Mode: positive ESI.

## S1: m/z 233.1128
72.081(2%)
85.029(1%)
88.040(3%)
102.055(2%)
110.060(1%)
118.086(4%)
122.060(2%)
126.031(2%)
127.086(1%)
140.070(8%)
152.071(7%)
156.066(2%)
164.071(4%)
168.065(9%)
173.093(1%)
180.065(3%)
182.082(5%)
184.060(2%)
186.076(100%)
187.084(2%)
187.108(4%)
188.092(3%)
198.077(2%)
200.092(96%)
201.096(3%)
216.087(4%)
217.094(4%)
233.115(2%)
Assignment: Tentative composition C9H17N2O5+. RT = 1.9 min.
Assigned peaks: 118.086 C5H12NO2+; 140.070 C7H10NO2+; 152.071 C8H10NO2+; 168.065 C8H10NO3+; 186.076 C8H12NO4+; 187.108 C8H15N2O3+; 233.115 C9H17N2O5+ precursor

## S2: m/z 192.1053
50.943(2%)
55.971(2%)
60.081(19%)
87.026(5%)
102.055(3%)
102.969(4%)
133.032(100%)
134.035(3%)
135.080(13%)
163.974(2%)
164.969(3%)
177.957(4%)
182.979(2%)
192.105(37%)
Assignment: Ion formula C8H18NO2S+; adduct and structure open. RT = 1.9 min.
Ranked candidates for C8H18NO2S [M]+: [(1S)-1-carboxy-3-methylsulfanylpropyl]-trimethylazanium, CSCCC(C(=O)O)[N+](C)(C)C: 0.48; something else: 0.52
Assigned peaks: 60.081 C3H10N+; 87.026 C4H7S+; 133.032 C5H9O2S+; 192.105 C8H18NO2S+ precursor

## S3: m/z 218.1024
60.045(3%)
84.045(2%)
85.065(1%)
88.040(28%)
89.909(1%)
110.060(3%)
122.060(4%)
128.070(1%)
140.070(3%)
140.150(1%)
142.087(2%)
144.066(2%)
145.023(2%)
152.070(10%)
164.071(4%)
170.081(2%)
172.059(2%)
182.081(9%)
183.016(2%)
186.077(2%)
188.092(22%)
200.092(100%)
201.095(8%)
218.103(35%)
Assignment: Ion C9H16NO5+, likely [M+H]+ of C9H15NO5; structure open. RT = 1.7 min.
Ranked candidates for C9H15NO5 [M+H]+: COC1=C(NCO)CC(O)(CO)CC1=O (in silico): 0.20; O=C1CCC2(CO)C(O)C(O)C(O)CN12: 0.05; something else: 0.75
Assigned peaks: 88.040 C3H6NO2+; 152.070 C8H10NO2+; 164.071 C9H10NO2+; 182.081 C9H12NO3+; 188.092 C8H14NO4+; 200.092 C9H14NO4+; 218.103 C9H16NO5+ precursor

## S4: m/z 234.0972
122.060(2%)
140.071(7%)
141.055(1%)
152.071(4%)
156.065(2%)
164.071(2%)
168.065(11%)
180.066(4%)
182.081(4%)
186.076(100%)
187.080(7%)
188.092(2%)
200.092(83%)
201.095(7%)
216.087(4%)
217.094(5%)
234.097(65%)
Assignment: Ion C9H16NO6+, likely [M+H]+ of C9H15NO6; structure open. RT = 1.9 min.
Assigned peaks: 140.071 C7H10NO2+; 168.065 C8H10NO3+; 180.066 C9H10NO3+; 186.076 C8H12NO4+; 216.087 C9H14NO5+; 234.097 C9H16NO6+ precursor

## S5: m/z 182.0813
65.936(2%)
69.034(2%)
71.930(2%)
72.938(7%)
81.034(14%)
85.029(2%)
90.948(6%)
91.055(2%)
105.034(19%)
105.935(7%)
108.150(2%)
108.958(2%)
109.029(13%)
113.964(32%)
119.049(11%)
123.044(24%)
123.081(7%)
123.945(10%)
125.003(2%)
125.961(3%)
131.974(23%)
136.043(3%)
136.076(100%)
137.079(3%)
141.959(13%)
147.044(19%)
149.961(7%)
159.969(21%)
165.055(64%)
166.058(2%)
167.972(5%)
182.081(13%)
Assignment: [M+H]+ of C9H11NO3: Tyrosine, NC(Cc1ccc(O)cc1)C(=O)O. RT = 1.7 min.
Ranked candidates for C9H11NO3 [M+H]+: Tyrosine, NC(Cc1ccc(O)cc1)C(=O)O: 0.91; something else: 0.09
Assigned peaks: 81.034 C5H5O+; 105.034 C7H5O+; 109.029 C6H5O2+; 119.049 C8H7O+; 123.044 C7H7O2+; 123.081 C8H11O+; 136.076 C8H10NO+ tyrosine immonium; 147.044 C9H7O2+; 165.055 C9H9O3+; 182.081 C9H12NO3+ precursor

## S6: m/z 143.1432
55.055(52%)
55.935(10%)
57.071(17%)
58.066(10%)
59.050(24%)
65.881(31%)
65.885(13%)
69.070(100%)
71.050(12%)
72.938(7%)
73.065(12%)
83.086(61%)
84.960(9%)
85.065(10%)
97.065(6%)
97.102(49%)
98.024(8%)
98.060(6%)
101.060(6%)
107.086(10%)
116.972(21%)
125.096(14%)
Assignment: Ion C9H19O+, likely [M+H]+ of C9H18O; structure open. RT = 1.9 min.
Assigned peaks: 55.055 C4H7+; 57.071 C4H9+; 59.050 C3H7O+; 69.070 C5H9+; 71.050 C4H7O+; 73.065 C4H9O+; 83.086 C6H11+; 85.065 C5H9O+; 97.102 C7H13+

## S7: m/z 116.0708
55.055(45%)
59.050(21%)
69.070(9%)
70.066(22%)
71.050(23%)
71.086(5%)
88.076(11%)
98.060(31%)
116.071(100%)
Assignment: Ion formula C5H10NO2+; adduct and structure open. RT = 2.0 min.
Assigned peaks: 55.055 C4H7+; 59.050 C3H7O+; 70.066 C4H8N+; 71.050 C4H7O+; 88.076 C4H10NO+; 98.060 C5H8NO+; 116.071 C5H10NO2+ precursor

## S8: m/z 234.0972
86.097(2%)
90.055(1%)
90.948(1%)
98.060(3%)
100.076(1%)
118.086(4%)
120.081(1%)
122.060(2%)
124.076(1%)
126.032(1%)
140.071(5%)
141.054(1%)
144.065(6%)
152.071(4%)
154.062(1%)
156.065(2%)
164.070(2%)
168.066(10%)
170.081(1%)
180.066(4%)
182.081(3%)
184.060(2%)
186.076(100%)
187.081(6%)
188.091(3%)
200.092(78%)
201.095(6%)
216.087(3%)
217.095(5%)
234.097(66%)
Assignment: Ion C9H16NO6+, likely [M+H]+ of C9H15NO6; structure open. RT = 1.7 min.
Assigned peaks: 118.086 C5H12NO2+; 140.071 C7H10NO2+; 144.065 C6H10NO3+; 152.071 C8H10NO2+; 168.066 C8H10NO3+; 186.076 C8H12NO4+; 234.097 C9H16NO6+ precursor

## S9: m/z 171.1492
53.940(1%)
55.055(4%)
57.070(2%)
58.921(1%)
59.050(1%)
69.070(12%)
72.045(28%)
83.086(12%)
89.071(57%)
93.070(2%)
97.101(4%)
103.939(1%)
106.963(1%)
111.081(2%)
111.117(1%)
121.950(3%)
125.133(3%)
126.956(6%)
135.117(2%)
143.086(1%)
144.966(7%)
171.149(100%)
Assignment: Ion C9H19N2O+, likely [M+H]+ of C9H18N2O; structure open. RT = 1.7 min.
Ranked candidates for C9H18N2O [M+H]+: 3-Cyclohexyl-1,1-dimethylurea, CN(C)C(=O)NC1CCCCC1: 0.49; something else: 0.51
Assigned peaks: 55.055 C4H7+; 69.070 C5H9+; 72.045 C3H6NO+; 83.086 C6H11+; 89.071 C3H9N2O+; 97.101 C7H13+; 171.149 C9H19N2O+ precursor

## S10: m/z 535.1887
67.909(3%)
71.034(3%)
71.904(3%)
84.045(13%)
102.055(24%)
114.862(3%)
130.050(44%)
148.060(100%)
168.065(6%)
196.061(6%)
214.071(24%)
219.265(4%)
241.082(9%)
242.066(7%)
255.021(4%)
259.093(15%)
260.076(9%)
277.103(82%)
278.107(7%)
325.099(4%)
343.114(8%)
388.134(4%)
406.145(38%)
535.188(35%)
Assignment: Ion C20H31N4O13+, likely [M+H]+ of C20H30N4O13; structure open. Likely class: Carboxylic acids and derivatives. RT = 1.7 min.
Ranked candidates for C20H30N4O13 [M+H]+: NC(CCC(=O)NC(CCC(=O)NC(CCC(=O)NC(CCC(=O)O)C(=O)O)C(=O)O)C(=O)O)C(=O)O (in silico): 0.15; NC(CCC(=O)NC(CCC(=O)NC(CCC(=O)O)C(=O)NC(CCC(=O)O)C(=O)O)C(=O)O)C(=O)O: 0.14; NC(CCC(=O)NC(CCC(=O)O)C(=O)NC(CCC(=O)NC(CCC(=O)O)C(=O)O)C(=O)O)C(=O)O: 0.10; something else: 0.61
Assigned peaks: 84.045 C4H6NO+; 102.055 C4H8NO2+; 130.050 C5H8NO3+; 148.060 C5H10NO4+; 168.065 C8H10NO3+; 196.061 C9H10NO4+; 214.071 C9H12NO5+; 241.082 C10H13N2O5+; 242.066 C10H12NO6+; 259.093 C10H15N2O6+; 260.076 C10H14NO7+; 277.103 C10H17N2O7+; 325.099 C9H17N4O9+; 343.114 C14H19N2O8+; 406.145 C15H24N3O10+; 535.188 C20H31N4O13+ precursor

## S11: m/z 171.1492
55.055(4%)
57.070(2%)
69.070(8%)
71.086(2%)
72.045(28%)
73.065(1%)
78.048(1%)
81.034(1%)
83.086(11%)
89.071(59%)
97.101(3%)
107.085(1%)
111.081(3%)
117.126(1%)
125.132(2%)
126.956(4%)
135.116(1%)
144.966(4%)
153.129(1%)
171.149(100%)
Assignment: Ion C9H19N2O+, likely [M+H]+ of C9H18N2O; structure open. RT = 1.8 min.
Ranked candidates for C9H18N2O [M+H]+: 3-Cyclohexyl-1,1-dimethylurea, CN(C)C(=O)NC1CCCCC1: 0.49; something else: 0.51
Assigned peaks: 55.055 C4H7+; 57.070 C4H9+; 69.070 C5H9+; 72.045 C3H6NO+; 83.086 C6H11+; 89.071 C3H9N2O+; 97.101 C7H13+; 111.081 C7H11O+; 171.149 C9H19N2O+ precursor

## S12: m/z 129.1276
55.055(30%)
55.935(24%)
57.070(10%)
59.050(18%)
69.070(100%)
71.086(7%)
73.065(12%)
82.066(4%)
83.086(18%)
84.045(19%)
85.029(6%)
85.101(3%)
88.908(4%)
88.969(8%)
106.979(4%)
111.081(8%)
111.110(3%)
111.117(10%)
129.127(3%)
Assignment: Ion C8H17O+, likely [M+H]+ of C8H16O; structure open. RT = 1.9 min.
Ranked candidates for C8H16O [M+H]+: 1-Octen-3-ol, C=CC(O)CCCCC: 0.06; 2,5-dimethylhexanal, CC(C)CCC(C)C=O: 0.04; 2-methylheptanal, CCCCCC(C)C=O: 0.03; something else: 0.87
Assigned peaks: 55.055 C4H7+; 57.070 C4H9+; 59.050 C3H7O+; 69.070 C5H9+; 71.086 C5H11+; 73.065 C4H9O+; 83.086 C6H11+; 111.117 C8H15+; 129.127 C8H17O+ precursor

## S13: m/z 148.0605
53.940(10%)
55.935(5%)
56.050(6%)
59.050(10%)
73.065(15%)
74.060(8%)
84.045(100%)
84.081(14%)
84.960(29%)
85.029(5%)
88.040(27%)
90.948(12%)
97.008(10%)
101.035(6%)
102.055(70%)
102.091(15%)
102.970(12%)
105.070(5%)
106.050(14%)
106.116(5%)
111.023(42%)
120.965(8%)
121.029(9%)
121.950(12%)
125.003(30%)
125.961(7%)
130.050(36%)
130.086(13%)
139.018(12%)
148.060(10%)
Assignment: Ion C5H10NO4+, likely [M+H]+ of C5H9NO4; structure open. RT = 1.7 min.
Ranked candidates for C5H9NO4 [M+H]+: glutamic acid, NC(CCC(=O)O)C(=O)O: 0.46; N-acetylserine, CC(=O)NC(CO)C(=O)O: 0.08; something else: 0.46
Assigned peaks: 56.050 C3H6N+; 59.050 C3H7O+; 73.065 C4H9O+; 74.060 C3H8NO+; 84.045 C4H6NO+; 85.029 C4H5O2+; 88.040 C3H6NO2+; 102.055 C4H8NO2+; 106.050 C3H8NO3+; 130.050 C5H8NO3+; 148.060 C5H10NO4+ precursor

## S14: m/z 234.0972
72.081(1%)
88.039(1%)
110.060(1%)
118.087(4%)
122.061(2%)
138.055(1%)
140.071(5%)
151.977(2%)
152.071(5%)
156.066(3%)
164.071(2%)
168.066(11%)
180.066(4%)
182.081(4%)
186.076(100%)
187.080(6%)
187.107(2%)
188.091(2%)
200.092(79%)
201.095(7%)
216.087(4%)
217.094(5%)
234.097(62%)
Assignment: Ion C9H16NO6+, likely [M+H]+ of C9H15NO6; structure open. RT = 1.8 min.
Assigned peaks: 118.087 C5H12NO2+; 140.071 C7H10NO2+; 152.071 C8H10NO2+; 168.066 C8H10NO3+; 180.066 C9H10NO3+; 186.076 C8H12NO4+; 216.087 C9H14NO5+; 234.097 C9H16NO6+ precursor

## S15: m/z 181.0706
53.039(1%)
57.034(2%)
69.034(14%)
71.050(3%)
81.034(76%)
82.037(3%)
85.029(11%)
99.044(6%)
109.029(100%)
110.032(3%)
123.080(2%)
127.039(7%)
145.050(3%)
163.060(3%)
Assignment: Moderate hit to myo-Inositol, OC1C(O)C(O)C(O)C(O)C1O; C6H12O6 as [M+H]+. The formula is firmer than the structure. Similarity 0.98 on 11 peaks. RT = 2.0 min.
Assigned peaks: 53.039 C4H5+; 57.034 C3H5O+; 69.034 C4H5O+; 71.050 C4H7O+; 81.034 C5H5O+; 85.029 C4H5O2+; 99.044 C5H7O2+; 109.029 C6H5O2+; 127.039 C6H7O3+; 145.050 C6H9O4+; 163.060 C6H11O5+

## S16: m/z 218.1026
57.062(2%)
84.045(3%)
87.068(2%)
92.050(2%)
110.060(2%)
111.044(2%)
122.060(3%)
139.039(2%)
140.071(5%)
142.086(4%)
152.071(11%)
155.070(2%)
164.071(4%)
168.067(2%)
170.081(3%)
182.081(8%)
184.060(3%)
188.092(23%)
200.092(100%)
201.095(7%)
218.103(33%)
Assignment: Ion C9H16NO5+, likely [M+H]+ of C9H15NO5; structure open. RT = 1.9 min.
Ranked candidates for C9H15NO5 [M+H]+: COC1=C(NCO)CC(O)(CO)CC1=O (in silico): 0.20; O=C1CCC2(CO)C(O)C(O)C(O)CN12: 0.05; something else: 0.75
Assigned peaks: 140.071 C7H10NO2+; 142.086 C7H12NO2+; 152.071 C8H10NO2+; 164.071 C9H10NO2+; 182.081 C9H12NO3+; 188.092 C8H14NO4+; 200.092 C9H14NO4+; 218.103 C9H16NO5+ precursor

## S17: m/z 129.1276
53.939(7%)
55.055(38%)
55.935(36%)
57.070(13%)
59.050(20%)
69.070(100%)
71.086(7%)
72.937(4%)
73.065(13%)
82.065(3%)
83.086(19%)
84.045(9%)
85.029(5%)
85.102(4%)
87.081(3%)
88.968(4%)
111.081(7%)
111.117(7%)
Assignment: Ion C8H17O+, likely [M+H]+ of C8H16O; structure open. RT = 1.8 min.
Ranked candidates for C8H16O [M+H]+: 1-Octen-3-ol, C=CC(O)CCCCC: 0.06; 2,5-dimethylhexanal, CC(C)CCC(C)C=O: 0.04; 2-methylheptanal, CCCCCC(C)C=O: 0.03; something else: 0.87
Assigned peaks: 55.055 C4H7+; 57.070 C4H9+; 59.050 C3H7O+; 69.070 C5H9+; 71.086 C5H11+; 73.065 C4H9O+; 83.086 C6H11+; 111.117 C8H15+

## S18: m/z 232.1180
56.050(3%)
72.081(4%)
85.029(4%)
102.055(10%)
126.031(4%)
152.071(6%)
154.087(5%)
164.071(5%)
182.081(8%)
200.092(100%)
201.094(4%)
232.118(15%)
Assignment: Ion formula C10H18NO5+; adduct and structure open. RT = 1.9 min.
Assigned peaks: 72.081 C4H10N+; 85.029 C4H5O2+; 102.055 C4H8NO2+; 152.071 C8H10NO2+; 154.087 C8H12NO2+; 164.071 C9H10NO2+; 182.081 C9H12NO3+; 200.092 C9H14NO4+; 232.118 C10H18NO5+ precursor

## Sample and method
Organism: Pavona decussata
Acquired on: ThermoTM Q-ExactiveTM mass spectrometer
Preparation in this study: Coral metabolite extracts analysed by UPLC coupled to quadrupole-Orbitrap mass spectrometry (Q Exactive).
Material: coral
Data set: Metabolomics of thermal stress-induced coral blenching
